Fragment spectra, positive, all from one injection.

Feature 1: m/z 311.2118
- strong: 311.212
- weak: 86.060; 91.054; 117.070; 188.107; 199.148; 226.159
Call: Composition C20H27N2O+; not identified further. Class: Benzene and substituted derivatives. RT = 4.6 min.
Fragment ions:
- 86.060 = C4H8NO+
- 91.054 = C7H7+
- 117.070 = C9H9+
- 188.107 = C12H14NO+
- 199.148 = C15H19+
- 226.159 = C16H20N+ (C4H7NO lost)
- 311.212 = precursor

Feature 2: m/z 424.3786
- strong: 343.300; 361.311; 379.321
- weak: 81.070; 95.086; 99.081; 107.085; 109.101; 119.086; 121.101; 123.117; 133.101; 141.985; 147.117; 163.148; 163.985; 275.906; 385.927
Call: Composition C26H50NO3+; not identified further. RT = 5.7 min.
Fragment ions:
- 81.070 = C6H9+
- 95.086 = C7H11+
- 99.081 = C6H11O+
- 107.085 = C8H11+
- 109.101 = C8H13+
- 119.086 = C9H11+
- 121.101 = C9H13+
- 123.117 = C9H15+
- 133.101 = C10H13+
- 147.117 = C11H15+
- 163.148 = C12H19+
- 343.300 = C24H39O+ (C2H11NO2 lost)
- 361.311 = C24H41O2+ (C2H9NO lost)
- 379.321 = C24H43O3+ (C2H7N lost)

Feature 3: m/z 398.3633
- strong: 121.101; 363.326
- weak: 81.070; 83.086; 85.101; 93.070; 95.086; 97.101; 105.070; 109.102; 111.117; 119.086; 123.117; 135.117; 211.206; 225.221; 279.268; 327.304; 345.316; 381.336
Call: Composition C24H48NO3+; not identified further. RT = 5.9 min.
Fragment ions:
- 81.070 = C6H9+
- 83.086 = C6H11+
- 85.101 = C6H13+
- 93.070 = C7H9+
- 95.086 = C7H11+
- 97.101 = C7H13+
- 105.070 = C8H9+
- 109.102 = C8H13+
- 111.117 = C8H15+
- 119.086 = C9H11+
- 121.101 = C9H13+
- 123.117 = C9H15+
- 135.117 = C10H15+
- 211.206 = C14H27O+
- 225.221 = C15H29O+
- 279.268 = C19H35O+
- 327.304 = C24H39+ (H9NO3 lost)
- 345.316 = C24H41O+ (2 H2O + NH3 lost)
- 363.326 = C24H43O2+ (H2O + NH3 lost)
- 381.336 = C24H45O3+ (NH3 lost)

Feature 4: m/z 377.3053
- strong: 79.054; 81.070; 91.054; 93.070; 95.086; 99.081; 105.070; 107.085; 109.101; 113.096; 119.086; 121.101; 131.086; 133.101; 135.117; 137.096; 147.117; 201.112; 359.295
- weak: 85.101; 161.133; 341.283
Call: Composition C24H41O3+; not identified further. RT = 5.3 min.
Fragment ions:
- 79.054 = C6H7+
- 81.070 = C6H9+
- 85.101 = C6H13+
- 91.054 = C7H7+
- 93.070 = C7H9+
- 95.086 = C7H11+
- 99.081 = C6H11O+
- 105.070 = C8H9+
- 107.085 = C8H11+
- 109.101 = C8H13+
- 113.096 = C7H13O+
- 119.086 = C9H11+
- 121.101 = C9H13+
- 131.086 = C10H11+
- 133.101 = C10H13+
- 135.117 = C10H15+
- 137.096 = C9H13O+
- 147.117 = C11H15+
- 161.133 = C12H17+
- 341.283 = C24H37O+ (2 H2O lost)
- 359.295 = C24H39O2+ (H2O lost)

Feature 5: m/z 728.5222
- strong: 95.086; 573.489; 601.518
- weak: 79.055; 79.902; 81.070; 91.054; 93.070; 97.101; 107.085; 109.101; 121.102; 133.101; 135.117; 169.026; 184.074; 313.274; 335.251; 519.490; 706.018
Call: Likely formula C40H74NO8P ([M+H]+, ion C40H75NO8P+). Class: Glycerophospholipids. RT = 6.1 min.
Fragment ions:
- 79.055 = C6H7+
- 81.070 = C6H9+
- 91.054 = C7H7+
- 93.070 = C7H9+
- 95.086 = C7H11+
- 97.101 = C7H13+
- 107.085 = C8H11+
- 109.101 = C8H13+
- 121.102 = C9H13+
- 133.101 = C10H13+
- 135.117 = C10H15+
- 169.026 = C4H10O5P+
- 184.074 = C5H15NO4P+
- 313.274 = C19H37O3+
- 519.490 = C31H68O3P+
- 573.489 = C37H65O4+
- 601.518 = C39H69O4+
Structure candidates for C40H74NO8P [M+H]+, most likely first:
- PE-NMe(18:3(9Z,12Z,15Z)/16:0), CCC=CCC=CCC=CCCCCCCCC(=O)OCC(COP(=O)(O)OCCNC)OC(=O)CCCCCCCCCCCCCCC (0.30)
- PE-NMe(16:0/18:3(9Z,12Z,15Z)), CCC=CCC=CCC=CCCCCCCCC(=O)OC(COC(=O)CCCCCCCCCCCCCCC)COP(=O)(O)OCCNC (0.19)
- something else (0.51)

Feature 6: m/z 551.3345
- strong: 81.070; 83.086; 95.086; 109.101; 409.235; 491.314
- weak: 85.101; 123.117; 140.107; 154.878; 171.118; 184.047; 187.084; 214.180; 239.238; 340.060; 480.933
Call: Likely formula C32H48O6 ([M+Na]+, ion C32H48NaO6+). RT = 5.2 min.
Fragment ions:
- 81.070 = C6H9+
- 83.086 = C6H11+
- 85.101 = C6H13+
- 95.086 = C7H11+
- 109.101 = C8H13+
- 123.117 = C9H15+
- 239.238 = C16H31O+
- 409.235 = C24H34NaO4+
- 491.314 = C30H44NaO4+ (C2H4O2 lost)

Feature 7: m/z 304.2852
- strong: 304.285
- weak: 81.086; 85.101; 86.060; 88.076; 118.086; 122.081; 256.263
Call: Composition C17H38NO3+; not identified further. Class: Organonitrogen compounds. RT = 4.6 min.
Fragment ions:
- 85.101 = C6H13+
- 86.060 = C4H8NO+
- 88.076 = C4H10NO+
- 118.086 = C5H12NO2+
- 122.081 = C4H12NO3+
- 256.263 = C16H34NO+ (CH4O2 lost)
- 304.285 = precursor

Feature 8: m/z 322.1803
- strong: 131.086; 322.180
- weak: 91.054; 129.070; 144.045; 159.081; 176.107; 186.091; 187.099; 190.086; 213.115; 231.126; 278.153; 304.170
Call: Likely formula C21H23NO2 ([M+H]+, ion C21H24NO2+). RT = 5.1 min.
Fragment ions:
- 91.054 = C7H7+
- 129.070 = C10H9+
- 131.086 = C10H11+
- 144.045 = C9H6NO+
- 159.081 = C11H11O+
- 176.107 = C11H14NO+
- 186.091 = C12H12NO+
- 190.086 = C11H12NO2+
- 231.126 = C14H17NO2+•
- 278.153 = C19H20NO+ (C2H4O lost)
- 304.170 = C21H22NO+ (H2O lost)
- 322.180 = precursor

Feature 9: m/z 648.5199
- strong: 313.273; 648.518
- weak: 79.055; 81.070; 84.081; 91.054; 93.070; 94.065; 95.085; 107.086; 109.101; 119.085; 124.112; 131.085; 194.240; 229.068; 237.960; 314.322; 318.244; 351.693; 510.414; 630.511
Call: Ion formula probably C39H70NO6+. RT = 7.6 min.
Fragment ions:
- 79.055 = C6H7+
- 81.070 = C6H9+
- 84.081 = C5H10N+
- 91.054 = C7H7+
- 93.070 = C7H9+
- 94.065 = C6H8N+
- 95.085 = C7H11+
- 107.086 = C8H11+
- 109.101 = C8H13+
- 119.085 = C9H11+
- 124.112 = C8H14N+
- 131.085 = C10H11+
- 313.273 = C19H37O3+
- 318.244 = C20H32NO2+
- 510.414 = C30H56NO5+
- 630.511 = C39H68NO5+ (H2O lost)
- 648.518 = precursor

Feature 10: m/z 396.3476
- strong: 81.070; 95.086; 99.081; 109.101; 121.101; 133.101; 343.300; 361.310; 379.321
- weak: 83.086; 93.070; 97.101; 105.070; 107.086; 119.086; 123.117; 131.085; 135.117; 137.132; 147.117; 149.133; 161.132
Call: Likely formula C24H42O3 ([M+NH4]+, ion C24H46NO3+). RT = 5.7 min.
Fragment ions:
- 81.070 = C6H9+
- 83.086 = C6H11+
- 93.070 = C7H9+
- 95.086 = C7H11+
- 97.101 = C7H13+
- 99.081 = C6H11O+
- 105.070 = C8H9+
- 107.086 = C8H11+
- 109.101 = C8H13+
- 119.086 = C9H11+
- 121.101 = C9H13+
- 123.117 = C9H15+
- 131.085 = C10H11+
- 133.101 = C10H13+
- 135.117 = C10H15+
- 137.132 = C10H17+
- 147.117 = C11H15+
- 149.133 = C11H17+
- 161.132 = C12H17+
- 343.300 = C24H39O+ (2 H2O + NH3 lost)
- 361.310 = C24H41O2+ (H2O + NH3 lost)
- 379.321 = C24H43O3+ (NH3 lost)

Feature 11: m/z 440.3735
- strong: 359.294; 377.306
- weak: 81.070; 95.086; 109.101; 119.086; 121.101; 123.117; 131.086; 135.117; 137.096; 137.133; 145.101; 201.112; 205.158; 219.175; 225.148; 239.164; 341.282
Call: Level 4: C26H50NO4+. RT = 5.3 min.
Fragment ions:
- 81.070 = C6H9+
- 95.086 = C7H11+
- 109.101 = C8H13+
- 119.086 = C9H11+
- 121.101 = C9H13+
- 123.117 = C9H15+
- 131.086 = C10H11+
- 135.117 = C10H15+
- 137.096 = C9H13O+
- 137.133 = C10H17+
- 145.101 = C11H13+
- 201.112 = C10H17O4+
- 205.158 = C14H21O+
- 219.175 = C15H23O+
- 225.148 = C13H21O3+
- 239.164 = C14H23O3+
- 359.294 = C24H39O2+ (C2H11NO2 lost)
- 377.306 = C24H41O3+ (C2H9NO lost)

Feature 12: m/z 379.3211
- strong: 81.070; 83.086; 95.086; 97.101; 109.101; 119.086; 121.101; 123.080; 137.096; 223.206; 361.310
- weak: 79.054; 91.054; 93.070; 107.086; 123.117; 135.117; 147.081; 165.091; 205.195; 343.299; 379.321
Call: Composition C24H43O3+; not identified further. RT = 5.8 min.
Fragment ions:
- 79.054 = C6H7+
- 81.070 = C6H9+
- 83.086 = C6H11+
- 91.054 = C7H7+
- 93.070 = C7H9+
- 95.086 = C7H11+
- 97.101 = C7H13+
- 107.086 = C8H11+
- 109.101 = C8H13+
- 119.086 = C9H11+
- 121.101 = C9H13+
- 123.080 = C8H11O+
- 123.117 = C9H15+
- 135.117 = C10H15+
- 137.096 = C9H13O+
- 147.081 = C10H11O+
- 165.091 = C10H13O2+
- 205.195 = C15H25+
- 223.206 = C15H27O+
- 343.299 = C24H39O+ (2 H2O lost)
- 361.310 = C24H41O2+ (H2O lost)
- 379.321 = precursor

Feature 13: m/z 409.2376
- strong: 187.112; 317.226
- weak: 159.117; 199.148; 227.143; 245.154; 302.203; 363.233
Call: Composition C26H33O4+; not identified further. Class: Indanes. RT = 5.1 min.
Fragment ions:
- 159.117 = C12H15+
- 187.112 = C13H15O+
- 199.148 = C15H19+
- 227.143 = C16H19O+
- 245.154 = C16H21O2+
- 317.226 = C24H29+ (C2H4O4 lost)
- 363.233 = C25H31O2+ (CH2O2 lost)

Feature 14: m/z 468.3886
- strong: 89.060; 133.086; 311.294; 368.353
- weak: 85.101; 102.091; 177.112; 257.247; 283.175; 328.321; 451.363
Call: Composition C24H54NO7+; not identified further. Class: Organooxygen compounds. RT = 5.5 min.
Fragment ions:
- 85.101 = C6H13+
- 257.247 = C16H33O2+
- 283.175 = C12H27O7+
- 368.353 = C23H46NO2+
- 451.363 = C24H51O7+ (NH3 lost)

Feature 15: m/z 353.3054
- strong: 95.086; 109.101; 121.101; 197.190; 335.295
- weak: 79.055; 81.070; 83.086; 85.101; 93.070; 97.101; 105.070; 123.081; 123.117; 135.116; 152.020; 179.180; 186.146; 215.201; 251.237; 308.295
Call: Composition C22H41O3+; not identified further. RT = 5.7 min.
Fragment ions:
- 79.055 = C6H7+
- 81.070 = C6H9+
- 83.086 = C6H11+
- 85.101 = C6H13+
- 93.070 = C7H9+
- 95.086 = C7H11+
- 97.101 = C7H13+
- 105.070 = C8H9+
- 109.101 = C8H13+
- 121.101 = C9H13+
- 123.081 = C8H11O+
- 123.117 = C9H15+
- 135.116 = C10H15+
- 179.180 = C13H23+
- 197.190 = C13H25O+
- 215.201 = C13H27O2+
- 251.237 = C17H31O+
- 335.295 = C22H39O2+ (H2O lost)

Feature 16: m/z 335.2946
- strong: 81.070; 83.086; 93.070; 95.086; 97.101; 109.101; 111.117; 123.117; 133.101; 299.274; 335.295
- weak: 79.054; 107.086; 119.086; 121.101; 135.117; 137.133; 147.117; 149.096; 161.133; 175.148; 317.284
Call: Composition C22H39O2+; not identified further. RT = 5.6 min.
Fragment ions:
- 79.054 = C6H7+
- 81.070 = C6H9+
- 83.086 = C6H11+
- 93.070 = C7H9+
- 95.086 = C7H11+
- 97.101 = C7H13+
- 107.086 = C8H11+
- 109.101 = C8H13+
- 111.117 = C8H15+
- 119.086 = C9H11+
- 121.101 = C9H13+
- 123.117 = C9H15+
- 133.101 = C10H13+
- 135.117 = C10H15+
- 137.133 = C10H17+
- 147.117 = C11H15+
- 149.096 = C10H13O+
- 161.133 = C12H17+
- 175.148 = C13H19+
- 299.274 = C22H35+ (2 H2O lost)
- 317.284 = C22H37O+ (H2O lost)
- 335.295 = precursor

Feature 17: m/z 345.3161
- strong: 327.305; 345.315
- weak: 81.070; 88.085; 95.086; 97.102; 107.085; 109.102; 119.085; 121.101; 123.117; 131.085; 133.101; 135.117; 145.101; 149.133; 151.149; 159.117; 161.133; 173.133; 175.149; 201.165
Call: Composition C24H41O+; not identified further. RT = 5.8 min.
Fragment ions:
- 81.070 = C6H9+
- 95.086 = C7H11+
- 97.102 = C7H13+
- 107.085 = C8H11+
- 109.102 = C8H13+
- 119.085 = C9H11+
- 121.101 = C9H13+
- 123.117 = C9H15+
- 131.085 = C10H11+
- 133.101 = C10H13+
- 135.117 = C10H15+
- 145.101 = C11H13+
- 149.133 = C11H17+
- 151.149 = C11H19+
- 159.117 = C12H15+
- 161.133 = C12H17+
- 173.133 = C13H17+
- 175.149 = C13H19+
- 201.165 = C15H21+
- 327.305 = C24H39+ (H2O lost)
- 345.315 = precursor

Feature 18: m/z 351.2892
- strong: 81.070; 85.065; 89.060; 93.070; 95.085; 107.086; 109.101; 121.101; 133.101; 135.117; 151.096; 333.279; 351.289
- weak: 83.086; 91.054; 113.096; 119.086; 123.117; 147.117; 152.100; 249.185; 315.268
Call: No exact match. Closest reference: FA 18:2 ([M+H-H2O]+ 263.2369), shifted by +88.0524 (+C4H8O2). Ion formula C22H39O3+. The link is tentative. RT = 5.6 min.
Fragment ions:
- 81.070 = C6H9+
- 83.086 = C6H11+
- 85.065 = C5H9O+
- 91.054 = C7H7+
- 93.070 = C7H9+
- 95.085 = C7H11+
- 107.086 = C8H11+
- 109.101 = C8H13+
- 113.096 = C7H13O+
- 119.086 = C9H11+
- 121.101 = C9H13+
- 123.117 = C9H15+
- 133.101 = C10H13+
- 135.117 = C10H15+
- 147.117 = C11H15+
- 249.185 = C16H25O2+
- 333.279 = C22H37O2+ (H2O lost)
- 351.289 = precursor

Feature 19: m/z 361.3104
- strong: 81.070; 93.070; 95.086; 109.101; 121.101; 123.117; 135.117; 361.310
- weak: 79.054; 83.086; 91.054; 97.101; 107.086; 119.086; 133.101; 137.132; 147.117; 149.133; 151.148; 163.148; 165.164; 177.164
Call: Composition C24H41O2+; not identified further. RT = 5.6 min.
Fragment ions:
- 79.054 = C6H7+
- 81.070 = C6H9+
- 83.086 = C6H11+
- 91.054 = C7H7+
- 93.070 = C7H9+
- 95.086 = C7H11+
- 97.101 = C7H13+
- 107.086 = C8H11+
- 109.101 = C8H13+
- 119.086 = C9H11+
- 121.101 = C9H13+
- 123.117 = C9H15+
- 133.101 = C10H13+
- 135.117 = C10H15+
- 137.132 = C10H17+
- 147.117 = C11H15+
- 149.133 = C11H17+
- 151.148 = C11H19+
- 163.148 = C12H19+
- 165.164 = C12H21+
- 177.164 = C13H21+
- 361.310 = precursor

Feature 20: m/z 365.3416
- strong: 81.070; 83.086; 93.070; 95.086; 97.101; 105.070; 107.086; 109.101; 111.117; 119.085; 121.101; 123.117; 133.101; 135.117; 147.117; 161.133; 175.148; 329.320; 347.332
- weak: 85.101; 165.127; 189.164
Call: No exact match. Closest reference: FA 18:2 ([M+H]+ 281.2475), shifted by +84.0939 (+C6H12). Ion C24H45O2+, neutral C24H44O2. Most simply C6H12 more (longer chain), position undetermined. The link is tentative. RT = 5.9 min.
Fragment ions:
- 81.070 = C6H9+
- 83.086 = C6H11+
- 85.101 = C6H13+
- 93.070 = C7H9+
- 95.086 = C7H11+
- 97.101 = C7H13+
- 105.070 = C8H9+
- 107.086 = C8H11+
- 109.101 = C8H13+
- 111.117 = C8H15+
- 119.085 = C9H11+
- 121.101 = C9H13+
- 123.117 = C9H15+
- 133.101 = C10H13+
- 135.117 = C10H15+
- 147.117 = C11H15+
- 161.133 = C12H17+
- 165.127 = C11H17O+
- 175.148 = C13H19+
- 189.164 = C14H21+
- 329.320 = C24H41+ (2 H2O lost)
- 347.332 = C24H43O+ (H2O lost)

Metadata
Sample origin: Cucumis melo
MS platform: Q Exactive
Preparation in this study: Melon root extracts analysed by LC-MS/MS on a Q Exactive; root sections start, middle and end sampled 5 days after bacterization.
Run details: time: 5 days; material: root, start section; treatment: uninoculated control
Data set: bacterized roots
